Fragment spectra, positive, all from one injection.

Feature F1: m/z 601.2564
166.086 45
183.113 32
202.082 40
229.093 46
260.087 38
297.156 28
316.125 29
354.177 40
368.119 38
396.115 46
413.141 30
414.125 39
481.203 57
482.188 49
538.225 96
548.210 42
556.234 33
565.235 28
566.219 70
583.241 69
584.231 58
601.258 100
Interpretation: Ion C23H37N8O11+, likely [M+H]+ of C23H36N8O11; structure open. RT 1.6 min.
Peak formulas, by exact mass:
  166.086 C9H12NO2+
  183.113 C9H15N2O2+
  202.082 C7H12N3O4+
  229.093 C8H13N4O4+
  260.087 C9H14N3O6+
  297.156 C13H21N4O4+
  316.125 C11H18N5O6+
  396.115 C15H18N5O8+
  413.141 C15H21N6O8+
  414.125 C15H20N5O9+
  481.203 C20H29N6O8+
  482.188 C20H28N5O9+
  538.225 C22H32N7O9+
  548.210 C23H30N7O9+
  556.234 C22H34N7O10+
  565.235 C23H33N8O9+
  566.219 C23H32N7O10+
  584.231 C23H34N7O11+
  601.258 precursor

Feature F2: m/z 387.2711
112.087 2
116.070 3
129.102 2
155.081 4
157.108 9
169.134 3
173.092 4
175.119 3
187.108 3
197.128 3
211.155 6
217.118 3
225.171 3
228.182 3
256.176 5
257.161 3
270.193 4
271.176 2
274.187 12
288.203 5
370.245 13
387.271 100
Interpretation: Ion C17H35N6O4+, likely [M+H]+ of C17H34N6O4; structure open. Class: Polypeptides. RT 0.9 min.
Peak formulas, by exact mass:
  112.087 C5H10N3+
  116.070 C5H10NO2+
  129.102 C6H13N2O+
  155.081 C7H11N2O2+
  157.108 C6H13N4O+
  169.134 C9H17N2O+
  173.092 C7H13N2O3+
  175.119 C6H15N4O2+
  187.108 C8H15N2O3+
  197.128 C10H17N2O2+
  211.155 C10H19N4O+
  217.118 C9H17N2O4+
  225.171 C11H21N4O+
  228.182 C10H22N5O+
  256.176 C11H22N5O2+
  257.161 C11H21N4O3+
  270.193 C12H24N5O2+
  271.176 C12H23N4O3+
  274.187 C11H24N5O3+
  288.203 C12H26N5O3+
  370.245 C17H32N5O4+
  387.271 precursor
Ranked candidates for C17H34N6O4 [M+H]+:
  Arg-Val-Ile, CCC(C)C(NC(=O)C(NC(=O)C(N)CCCN=C(N)N)C(C)C)C(=O)O (0.13)
  not listed (0.87)

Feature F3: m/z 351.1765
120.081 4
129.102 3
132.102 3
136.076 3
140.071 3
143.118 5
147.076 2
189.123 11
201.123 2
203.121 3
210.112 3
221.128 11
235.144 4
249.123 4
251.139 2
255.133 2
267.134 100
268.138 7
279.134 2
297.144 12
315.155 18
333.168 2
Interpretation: Ion C14H27N2O8+, likely [M+H]+ of C14H26N2O8; structure open. RT 0.6 min.
Peak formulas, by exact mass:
  120.081 C8H10N+
  143.118 C7H15N2O+
  189.123 C8H17N2O3+
  221.128 C12H17N2O2+
  235.144 C13H19N2O2+
  249.123 C13H17N2O3+
  267.134 C13H19N2O4+
  297.144 C14H21N2O5+
  315.155 C14H23N2O6+

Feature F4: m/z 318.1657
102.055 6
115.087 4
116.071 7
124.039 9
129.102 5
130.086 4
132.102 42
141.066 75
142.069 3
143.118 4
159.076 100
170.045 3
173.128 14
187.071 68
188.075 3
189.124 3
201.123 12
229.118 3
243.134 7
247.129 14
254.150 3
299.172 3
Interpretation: Ion C13H24N3O6+, likely [M+H]+ of C13H23N3O6; structure open. RT 0.9 min.
Peak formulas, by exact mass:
  102.055 C4H8NO2+
  115.087 C5H11N2O+
  116.071 C5H10NO2+
  124.039 C6H6NO2+
  129.102 C6H13N2O+
  130.086 C6H12NO2+
  132.102 C6H14NO2+
  141.066 C6H9N2O2+
  159.076 C6H11N2O3+
  173.128 C8H17N2O2+
  187.071 C7H11N2O4+
  201.123 C9H17N2O3+
  243.134 C11H19N2O4+
  247.129 C10H19N2O5+

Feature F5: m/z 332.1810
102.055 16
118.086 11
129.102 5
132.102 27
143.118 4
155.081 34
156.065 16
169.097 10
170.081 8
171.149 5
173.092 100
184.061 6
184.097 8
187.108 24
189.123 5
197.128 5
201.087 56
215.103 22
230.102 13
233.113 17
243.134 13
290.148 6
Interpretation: Ion C14H26N3O6+, likely [M+H]+ of C14H25N3O6; structure open. RT 1.2 min.
Peak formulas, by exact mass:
  102.055 C4H8NO2+
  118.086 C5H12NO2+
  129.102 C6H13N2O+
  132.102 C6H14NO2+
  143.118 C7H15N2O+
  155.081 C7H11N2O2+
  156.065 C7H10NO3+
  169.097 C8H13N2O2+
  170.081 C8H12NO3+
  171.149 C9H19N2O+
  173.092 C7H13N2O3+
  184.061 C8H10NO4+
  184.097 C9H14NO3+
  187.108 C8H15N2O3+
  189.123 C8H17N2O3+
  197.128 C10H17N2O2+
  201.087 C8H13N2O4+
  215.103 C9H15N2O4+
  230.102 C10H16NO5+
  233.113 C9H17N2O5+
  243.134 C11H19N2O4+

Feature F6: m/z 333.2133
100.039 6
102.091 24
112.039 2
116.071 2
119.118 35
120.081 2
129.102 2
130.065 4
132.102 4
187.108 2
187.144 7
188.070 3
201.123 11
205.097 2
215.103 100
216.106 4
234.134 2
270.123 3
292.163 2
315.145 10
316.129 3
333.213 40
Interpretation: Ion C14H29N4O5+, likely [M+H]+ of C14H28N4O5; structure open. RT 1.7 min.
Peak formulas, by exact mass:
  100.039 C4H6NO2+
  102.091 C5H12NO+
  119.118 C5H15N2O+
  187.144 C9H19N2O2+
  201.123 C9H17N2O3+
  215.103 C9H15N2O4+
  333.213 precursor
Ranked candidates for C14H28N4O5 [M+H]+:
  NCCCCCN(O)C(=O)CCC(=O)NCCCCC[N+](=O)[O-] (in silico) (0.18)
  not listed (0.82)

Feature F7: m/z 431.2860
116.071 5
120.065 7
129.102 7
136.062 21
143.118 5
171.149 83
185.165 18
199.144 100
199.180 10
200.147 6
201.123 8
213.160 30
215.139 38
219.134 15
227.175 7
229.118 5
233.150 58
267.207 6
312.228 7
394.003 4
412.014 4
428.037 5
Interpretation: Ion C20H39N4O6+, likely [M+H]+ of C20H38N4O6; structure open. RT 1.9 min.
Peak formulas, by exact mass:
  116.071 C5H10NO2+
  120.065 C4H10NO3+
  129.102 C6H13N2O+
  143.118 C7H15N2O+
  171.149 C9H19N2O+
  185.165 C10H21N2O+
  199.144 C10H19N2O2+
  199.180 C11H23N2O+
  201.123 C9H17N2O3+
  213.160 C11H21N2O2+
  215.139 C10H19N2O3+
  219.134 C9H19N2O4+
  227.175 C12H23N2O2+
  229.118 C10H17N2O4+
  233.150 C10H21N2O4+
  267.207 C15H27N2O2+
  312.228 C16H30N3O3+

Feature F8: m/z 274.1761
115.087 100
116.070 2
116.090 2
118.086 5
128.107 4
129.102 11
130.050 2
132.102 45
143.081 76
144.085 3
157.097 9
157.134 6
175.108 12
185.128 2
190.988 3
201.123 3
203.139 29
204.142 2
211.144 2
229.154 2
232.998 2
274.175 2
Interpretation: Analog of Ala-Ala-Ala (CC(N)C(=O)NC(C)C(=O)NC(C)C(=O)O); mass difference +42.0470, +C3H6. 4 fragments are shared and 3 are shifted. Likely C12H23N3O4, observed as [M+H]+. The formula is firmer than the structure. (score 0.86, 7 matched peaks). RT 1.0 min.
Peak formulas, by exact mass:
  115.087 C5H11N2O+
  132.102 C6H14NO2+
  143.081 C6H11N2O2+
  157.134 C8H17N2O+
  185.128 C9H17N2O2+
  203.139 C9H19N2O3+
  274.175 precursor

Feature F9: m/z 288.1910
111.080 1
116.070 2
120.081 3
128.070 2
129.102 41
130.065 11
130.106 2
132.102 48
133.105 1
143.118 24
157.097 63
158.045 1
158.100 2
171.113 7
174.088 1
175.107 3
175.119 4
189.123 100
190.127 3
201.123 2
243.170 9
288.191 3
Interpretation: Ion C13H26N3O4+, likely [M+H]+ of C13H25N3O4; structure open. Class: Polypeptides. RT 2.0 min.
Peak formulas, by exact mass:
  129.102 C6H13N2O+
  130.065 C9H8N+
  132.102 C6H14NO2+
  143.118 C7H15N2O+
  157.097 C7H13N2O2+
  171.113 C8H15N2O2+
  189.123 C8H17N2O3+
  243.170 C12H23N2O3+
  288.191 precursor
Ranked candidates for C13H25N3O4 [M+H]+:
  Val-Gly-Ile, CCC(C)C(NC(=O)CNC(=O)C(N)C(C)C)C(=O)O (0.16)
  Val-Gly-Leu, CC(C)CC(NC(=O)CNC(=O)C(N)C(C)C)C(=O)O (0.04)
  not listed (0.80)

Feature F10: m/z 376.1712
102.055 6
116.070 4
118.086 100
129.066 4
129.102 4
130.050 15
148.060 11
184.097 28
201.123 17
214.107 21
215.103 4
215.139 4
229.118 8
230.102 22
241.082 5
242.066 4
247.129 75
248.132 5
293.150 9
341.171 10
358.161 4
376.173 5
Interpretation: Ion C15H26N3O8+, likely [M+H]+ of C15H25N3O8; structure open. RT 0.7 min.
Peak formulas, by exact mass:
  102.055 C4H8NO2+
  118.086 C5H12NO2+
  129.066 C5H9N2O2+
  129.102 C6H13N2O+
  130.050 C5H8NO3+
  148.060 C5H10NO4+
  184.097 C9H14NO3+
  201.123 C9H17N2O3+
  214.107 C10H16NO4+
  215.103 C9H15N2O4+
  215.139 C10H19N2O3+
  229.118 C10H17N2O4+
  230.102 C10H16NO5+
  241.082 C10H13N2O5+
  242.066 C10H12NO6+
  247.129 C10H19N2O5+
  376.173 precursor
Ranked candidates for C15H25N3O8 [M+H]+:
  CC(C)C(NC(=O)CCC(NC(=O)CCC(N)C(=O)O)C(=O)O)C(=O)O (in silico) (0.13)
  not listed (0.87)

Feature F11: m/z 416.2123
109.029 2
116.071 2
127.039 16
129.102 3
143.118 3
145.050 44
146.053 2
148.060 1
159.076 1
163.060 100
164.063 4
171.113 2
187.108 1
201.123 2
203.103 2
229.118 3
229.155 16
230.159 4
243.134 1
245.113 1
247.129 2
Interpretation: Ion C16H34NO11+, likely [M+NH4]+ of C16H30O11; structure open. RT 1.7 min.
Peak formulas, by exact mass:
  127.039 C6H7O3+
  145.050 C6H9O4+
  163.060 C6H11O5+
Ranked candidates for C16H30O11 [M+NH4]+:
  CCCCOC1OC(CO)C(OC2OC(CO)C(O)C(O)C2O)C(O)C1O (0.09)
  CC(C)(C)OC1OC(COC2OC(CO)C(O)C(O)C2O)C(O)C(O)C1O (0.04)
  not listed (0.87)

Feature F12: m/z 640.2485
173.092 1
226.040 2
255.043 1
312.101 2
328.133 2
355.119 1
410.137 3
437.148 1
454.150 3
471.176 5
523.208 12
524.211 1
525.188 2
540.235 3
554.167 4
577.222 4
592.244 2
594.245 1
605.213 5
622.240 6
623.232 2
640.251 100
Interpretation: Formula C34H34FN7O3S ([M+H]+), rings plus double bonds: 21. No structure assigned. RT 2.0 min.
Peak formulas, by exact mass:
  173.092 C7H13N2O3+
  437.148 C28H22FN2S+
  523.208 C30H28FN6S+
  554.167 C30H25FN5O3S+
  577.222 C32H28FN7O3+•
  594.245 C33H33FN7OS+
  605.213 C34H30FN6O2S+
  622.240 C34H33FN7O2S+
  640.251 precursor

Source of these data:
MS platform: Q Exactive
Run details: run type: pooled QC; method: C18 reversed phase, positive mode DDA, Q Exactive
Study: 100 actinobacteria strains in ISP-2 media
